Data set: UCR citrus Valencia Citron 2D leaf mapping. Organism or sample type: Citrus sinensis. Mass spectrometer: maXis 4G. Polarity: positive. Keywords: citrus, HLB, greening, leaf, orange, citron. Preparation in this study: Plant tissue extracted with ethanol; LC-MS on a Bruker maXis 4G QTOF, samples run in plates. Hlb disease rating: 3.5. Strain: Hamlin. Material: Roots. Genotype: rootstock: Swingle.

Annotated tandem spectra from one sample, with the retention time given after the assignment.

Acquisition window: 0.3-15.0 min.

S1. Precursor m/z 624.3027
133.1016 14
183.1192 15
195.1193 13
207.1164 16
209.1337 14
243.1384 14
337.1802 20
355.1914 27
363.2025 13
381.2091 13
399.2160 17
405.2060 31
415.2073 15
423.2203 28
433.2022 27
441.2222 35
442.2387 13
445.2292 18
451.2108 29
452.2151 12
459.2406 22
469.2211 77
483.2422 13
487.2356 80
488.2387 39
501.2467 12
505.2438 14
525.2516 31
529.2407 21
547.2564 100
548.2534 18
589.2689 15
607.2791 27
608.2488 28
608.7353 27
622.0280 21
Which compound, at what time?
Composition C31H46NO12+; not identified further. tR 3.8 min.
Assigned peaks: 607.2791 C31H43O12+ loss of NH3 | 589.2689 C31H41O11+ loss of H2O + NH3 | 548.2534 C28H38NO10+ loss of C3H8O2 | 547.2564 C29H39O10+ loss of C2H7NO2 | 529.2407 C29H37O9+ loss of C2H9NO3 | 525.2516 C30H37O8+ loss of CH9NO4 | 505.2438 C27H37O9+ | 501.2467 C28H37O8+ | 483.2422 C21H39O12+ | 445.2292 C18H37O12+ | 442.2387 C29H32NO3+ | 423.2203 C19H35O10+ | 415.2073 C24H31O6+ | 399.2160 C24H31O5+ | 363.2025 C17H31O8+ | 355.1914 C22H27O4+ | 337.1802 C22H25O3+ | 243.1384 C16H19O2+ | 209.1337 C16H17+ | 207.1164 C16H15+ | 133.1016 C10H13+

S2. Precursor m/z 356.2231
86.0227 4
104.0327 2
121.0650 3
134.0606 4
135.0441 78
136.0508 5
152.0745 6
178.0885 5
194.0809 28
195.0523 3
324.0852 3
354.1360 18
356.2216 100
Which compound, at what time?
Composition C22H30NO3+; not identified further. tR 6.9 min.
Assigned peaks: 356.2216 C22H30NO3+ precursor | 194.0809 C10H12NO3+ | 135.0441 C8H7O2+ | 134.0606 C8H8NO+ | 121.0650 C8H9O+ | 86.0227 C3H4NO2+

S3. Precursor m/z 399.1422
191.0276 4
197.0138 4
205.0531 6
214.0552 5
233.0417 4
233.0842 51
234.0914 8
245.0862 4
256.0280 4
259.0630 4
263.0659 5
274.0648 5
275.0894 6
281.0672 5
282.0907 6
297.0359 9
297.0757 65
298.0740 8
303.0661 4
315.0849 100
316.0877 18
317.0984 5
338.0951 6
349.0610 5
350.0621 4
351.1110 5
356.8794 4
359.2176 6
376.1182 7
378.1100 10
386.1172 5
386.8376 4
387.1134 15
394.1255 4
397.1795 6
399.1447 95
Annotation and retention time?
C20H24NaO7+; most likely C20H24O7 as [M+Na]+. No structure assigned. tR 6.4 min.
Assigned peaks: 399.1447 C20H24NaO7+ precursor | 317.0984 C15H18NaO6+ loss of C5H6O | 297.0359 C14H10NaO6+ | 281.0672 C13H13O7+ | 263.0659 C15H12NaO3+ | 233.0417 C10H10NaO5+

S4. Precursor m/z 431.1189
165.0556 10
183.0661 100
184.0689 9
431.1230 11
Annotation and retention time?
C18H23O12+; most likely C18H22O12 as [M+H]+. No structure assigned. tR 2.9 min.
Assigned peaks: 431.1230 C18H23O12+ precursor | 183.0661 C9H11O4+ | 165.0556 C9H9O3+

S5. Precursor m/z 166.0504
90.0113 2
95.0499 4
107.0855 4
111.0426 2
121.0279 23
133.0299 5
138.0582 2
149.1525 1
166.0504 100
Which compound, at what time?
Composition C8H8NO3+; not identified further. tR 5.4 min.
Assigned peaks: 166.0504 C8H8NO3+ precursor | 121.0279 C7H5O2+ loss of CH3NO | 111.0426 C6H7O2+ loss of C2HNO | 95.0499 C6H7O+ loss of C2HNO2

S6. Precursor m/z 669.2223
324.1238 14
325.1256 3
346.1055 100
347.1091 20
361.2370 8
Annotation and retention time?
Composition C38H34N2NaO8+; not identified further. tR 6.6 min.
Assigned peaks: 324.1238 C19H18NO4+

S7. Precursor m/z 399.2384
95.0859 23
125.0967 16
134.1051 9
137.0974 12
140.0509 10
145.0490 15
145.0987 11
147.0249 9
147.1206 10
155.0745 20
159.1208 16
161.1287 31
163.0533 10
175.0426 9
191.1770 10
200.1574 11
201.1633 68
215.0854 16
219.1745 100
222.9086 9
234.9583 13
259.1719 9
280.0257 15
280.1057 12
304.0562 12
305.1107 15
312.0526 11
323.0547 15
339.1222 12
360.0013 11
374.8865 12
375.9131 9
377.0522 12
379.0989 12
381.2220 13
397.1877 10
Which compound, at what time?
Composition C21H35O7+; not identified further. tR 2.6 min.
Assigned peaks: 219.1745 C15H23O+ | 215.0854 C17H11+ | 201.1633 C15H21+ | 163.0533 C13H7+ | 145.0490 C6H9O4+ | 137.0974 C9H13O+ | 125.0967 C8H13O+ | 95.0859 C7H11+

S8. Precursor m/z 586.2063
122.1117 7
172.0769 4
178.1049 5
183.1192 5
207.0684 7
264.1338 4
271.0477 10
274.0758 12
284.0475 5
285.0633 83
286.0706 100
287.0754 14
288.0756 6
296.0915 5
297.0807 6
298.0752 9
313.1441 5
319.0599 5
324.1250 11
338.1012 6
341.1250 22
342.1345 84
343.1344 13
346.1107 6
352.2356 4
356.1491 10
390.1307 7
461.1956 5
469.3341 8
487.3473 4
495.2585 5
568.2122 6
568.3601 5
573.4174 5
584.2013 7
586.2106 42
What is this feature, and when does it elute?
C33H32NO9+; most likely C33H31NO9 as [M+H]+. No structure assigned. Class: Quinolines and derivatives. tR 6.8 min.
Assigned peaks: 586.2106 C33H32NO9+ precursor | 461.1956 C28H29O6+ | 356.1491 C20H22NO5+ | 346.1107 C14H20NO9+ | 343.1344 C23H19O3+ | 342.1345 C19H20NO5+ | 338.1012 C19H16NO5+ | 324.1250 C19H18NO4+ | 319.0599 C19H11O5+ | 313.1441 C19H21O4+ | 296.0915 C17H14NO4+ | 286.0706 C15H12NO5+ | 172.0769 C11H10NO+

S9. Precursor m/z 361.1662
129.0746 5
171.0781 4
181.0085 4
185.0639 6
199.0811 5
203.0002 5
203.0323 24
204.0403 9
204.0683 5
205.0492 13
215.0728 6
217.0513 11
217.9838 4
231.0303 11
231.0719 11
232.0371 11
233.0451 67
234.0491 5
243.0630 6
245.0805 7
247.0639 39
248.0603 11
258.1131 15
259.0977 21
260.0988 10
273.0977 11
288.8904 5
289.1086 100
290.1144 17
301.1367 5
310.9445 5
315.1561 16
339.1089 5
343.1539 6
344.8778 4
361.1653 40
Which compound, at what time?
C20H25O6+; most likely C20H24O6 as [M+H]+. No structure assigned. tR 5.0 min.
Assigned peaks: 361.1653 C20H25O6+ precursor | 343.1539 C20H23O5+ loss of H2O | 315.1561 C19H23O4+ loss of CH2O2 | 289.1086 C16H17O5+ loss of C4H8O | 259.0977 C15H15O4+ | 245.0805 C14H13O4+ | 243.0630 C14H11O4+ | 233.0451 C12H9O5+ | 231.0303 C12H7O5+ | 217.0513 C12H9O4+ | 205.0492 C11H9O4+ | 203.0323 C11H7O4+

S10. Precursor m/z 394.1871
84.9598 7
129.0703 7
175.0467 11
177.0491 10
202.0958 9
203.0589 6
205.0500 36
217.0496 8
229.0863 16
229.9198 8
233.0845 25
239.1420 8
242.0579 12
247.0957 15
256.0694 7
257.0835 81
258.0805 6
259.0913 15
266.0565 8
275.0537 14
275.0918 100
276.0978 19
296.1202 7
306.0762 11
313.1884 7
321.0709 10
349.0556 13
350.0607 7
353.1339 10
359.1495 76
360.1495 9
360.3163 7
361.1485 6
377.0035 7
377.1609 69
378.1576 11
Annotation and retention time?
C20H28NO7+; most likely C20H24O7 as [M+NH4]+. No structure assigned. Class: Coumarins and derivatives. tR 6.4 min.
Assigned peaks: 378.1576 C19H24NO7+ loss of CH4 | 377.1609 C20H25O7+ loss of NH3 | 359.1495 C20H23O6+ loss of H2O + NH3 | 275.0918 C15H15O5+ | 247.0957 C14H15O4+ | 239.1420 C17H19O+ | 229.0863 C14H13O3+ | 217.0496 C12H9O4+ | 205.0500 C11H9O4+ | 129.0703 C10H9+
Ranked candidates for C20H24O7 [M+NH4]+: Grandmarin isovalerate, COc1cc2c(c3oc(=O)ccc13)C(O)C(OC(=O)CC(C)C)C(C)(C)O2: 6% | COc1ccc2ccc(=O)oc2c1C1OC1C(C)(O)COC(=O)CC(C)C: 4% | other: 90%

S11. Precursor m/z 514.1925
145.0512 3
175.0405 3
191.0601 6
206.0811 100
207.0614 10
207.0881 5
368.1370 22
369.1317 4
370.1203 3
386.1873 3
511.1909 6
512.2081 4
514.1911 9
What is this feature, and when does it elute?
C23H32NO12+; most likely C23H31NO12 as [M+H]+. No structure assigned. tR 2.5 min.
Assigned peaks: 514.1911 C23H32NO12+ precursor | 368.1370 C17H22NO8+ | 206.0811 C11H12NO3+
Ranked candidates for C23H31NO12 [M+H]+: COc1cc(=O)n(C)c2c(OC3OC(COC4OC(C)C(O)C(O)C4O)C(O)C(O)C3O)cccc12 (in silico): 14% | other: 86%

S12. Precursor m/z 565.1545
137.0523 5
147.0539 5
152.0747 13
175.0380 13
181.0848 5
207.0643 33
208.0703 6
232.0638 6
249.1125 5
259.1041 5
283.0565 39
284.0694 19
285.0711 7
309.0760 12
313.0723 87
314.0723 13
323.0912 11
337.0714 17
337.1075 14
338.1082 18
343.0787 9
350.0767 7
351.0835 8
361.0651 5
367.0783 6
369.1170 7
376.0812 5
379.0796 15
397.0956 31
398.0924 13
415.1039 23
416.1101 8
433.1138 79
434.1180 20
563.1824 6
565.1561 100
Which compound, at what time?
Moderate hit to Isovitexin 2''-O-arabinoside, O=c1cc(-c2ccc(O)cc2)oc2cc(O)c(C3OC(CO)C(O)C(O)C3OC3OCC(O)C(O)C3O)c(O)c12; C26H28O14 as [M+H]+. The formula is firmer than the structure. Alternative with the same formula: O=c1c(-c2ccc(O)cc2)coc2c(C3OC(CO)C(O)C(OC4OCC(O)C(O)C4O)C3O)c(O)cc(O)c12. tR 2.4 min.
Assigned peaks: 565.1561 C26H29O14+ precursor | 433.1138 C21H21O10+ | 397.0956 C14H21O13+ | 367.0783 C20H15O7+ | 351.0835 C20H15O6+ | 337.0714 C19H13O6+ | 323.0912 C19H15O5+ | 313.0723 C17H13O6+ | 309.0760 C18H13O5+

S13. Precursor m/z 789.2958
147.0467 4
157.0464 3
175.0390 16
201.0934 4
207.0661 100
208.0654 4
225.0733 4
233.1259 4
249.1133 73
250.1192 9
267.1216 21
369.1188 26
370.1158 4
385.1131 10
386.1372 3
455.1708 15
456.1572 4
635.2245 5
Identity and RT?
C39H49O17+; most likely C39H48O17 as [M+H]+. No structure assigned. Class: Lignan glycosides. tR 3.4 min.
Assigned peaks: 455.1708 C25H27O8+ | 385.1131 C17H21O10+ | 369.1188 C17H21O9+ | 267.1216 C14H19O5+ | 249.1133 C14H17O4+ | 207.0661 C11H11O4+ | 175.0390 C10H7O3+
Ranked candidates for C39H48O17 [M+H]+: COc1cc(C=CC(=O)OCC2OC(OCC3C(CO)Cc4cc(OC)c(O)c(OC)c4C3c3cc(OC)c(O)c(OC)c3)C(O)C(O)C2O)cc(OC)c1O: 48% | COc1cc(C=CC(=O)OCC2OC(OCC3C(Cc4cc(OC)c(O)c(OC)c4)COC3c3cc(OC)c(O)c(OC)c3)C(O)C(O)C2O)cc(OC)c1O: 6% | COc1cc(C=CC(=O)OCC2OC(OCC3C(OC)Cc4cc(OC)c(O)c(OC)c4C3c3cc(OC)c(O)c(OC)c3)C(O)C(O)C2O)cc(OC)c1O: 6% | other: 40%

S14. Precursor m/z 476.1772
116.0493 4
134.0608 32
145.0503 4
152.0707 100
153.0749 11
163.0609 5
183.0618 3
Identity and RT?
Composition C20H30NO12+; not identified further. tR 2.1 min.
Assigned peaks: 163.0609 C6H11O5+ | 152.0707 C8H10NO2+ | 134.0608 C8H8NO+ | 116.0493 C8H6N+

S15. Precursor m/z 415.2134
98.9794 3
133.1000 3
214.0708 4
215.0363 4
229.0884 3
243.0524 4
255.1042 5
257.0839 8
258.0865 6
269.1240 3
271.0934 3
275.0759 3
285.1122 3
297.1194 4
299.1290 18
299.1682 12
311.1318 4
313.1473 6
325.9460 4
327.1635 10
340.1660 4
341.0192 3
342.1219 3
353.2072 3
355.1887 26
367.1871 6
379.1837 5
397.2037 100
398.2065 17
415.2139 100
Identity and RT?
C24H31O6+; most likely C24H30O6 as [M+H]+. No structure assigned. tR 7.5 min.
Assigned peaks: 415.2139 C24H31O6+ precursor | 397.2037 C24H29O5+ loss of H2O | 367.1871 C23H27O4+ loss of CH4O2 | 355.1887 C22H27O4+ loss of C2H4O2 | 299.1290 C18H19O4+

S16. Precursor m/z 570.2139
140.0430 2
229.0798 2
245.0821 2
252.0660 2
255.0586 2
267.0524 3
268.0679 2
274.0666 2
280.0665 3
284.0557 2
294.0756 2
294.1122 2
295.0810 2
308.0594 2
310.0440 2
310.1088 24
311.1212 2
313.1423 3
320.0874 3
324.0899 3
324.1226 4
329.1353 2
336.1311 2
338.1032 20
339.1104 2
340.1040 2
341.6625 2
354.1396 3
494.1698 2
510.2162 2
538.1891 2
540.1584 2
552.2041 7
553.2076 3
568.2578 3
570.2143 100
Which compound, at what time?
Ion C26H29FN7O7+; neutral C26H28FN7O7, RDBE 16; structure open. tR 6.8 min.
Assigned peaks: 570.2143 C26H29FN7O7+ precursor | 552.2041 C26H27FN7O6+ loss of H2O | 540.1584 C24H23FN7O7+ loss of C2H6

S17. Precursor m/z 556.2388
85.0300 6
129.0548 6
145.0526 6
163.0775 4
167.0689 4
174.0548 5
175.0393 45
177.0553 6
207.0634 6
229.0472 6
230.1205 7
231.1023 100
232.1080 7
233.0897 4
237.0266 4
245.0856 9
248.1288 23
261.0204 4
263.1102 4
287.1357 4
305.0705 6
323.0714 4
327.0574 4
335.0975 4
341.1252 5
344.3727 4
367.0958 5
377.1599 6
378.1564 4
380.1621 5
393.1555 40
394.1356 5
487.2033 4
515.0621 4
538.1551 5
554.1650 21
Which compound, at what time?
Composition C26H38NO12+; not identified further. tR 2.9 min.
Assigned peaks: 394.1356 C15H24NO11+ | 393.1555 C20H25O8+ | 378.1564 C19H24NO7+ | 377.1599 C20H25O7+ | 341.1252 C16H21O8+ | 335.0975 C13H19O10+ | 327.0574 C10H15O12+ | 305.0705 C8H17O12+ | 263.1102 C11H19O7+ | 248.1288 C14H18NO3+ | 245.0856 C7H17O9+ | 231.1023 C14H15O3+ | 229.0472 C13H9O4+ | 207.0634 C11H11O4+ | 177.0553 C10H9O3+ | 175.0393 C10H7O3+ | 174.0548 C10H8NO2+ | 167.0689 C9H11O3+ | 129.0548 C6H9O3+
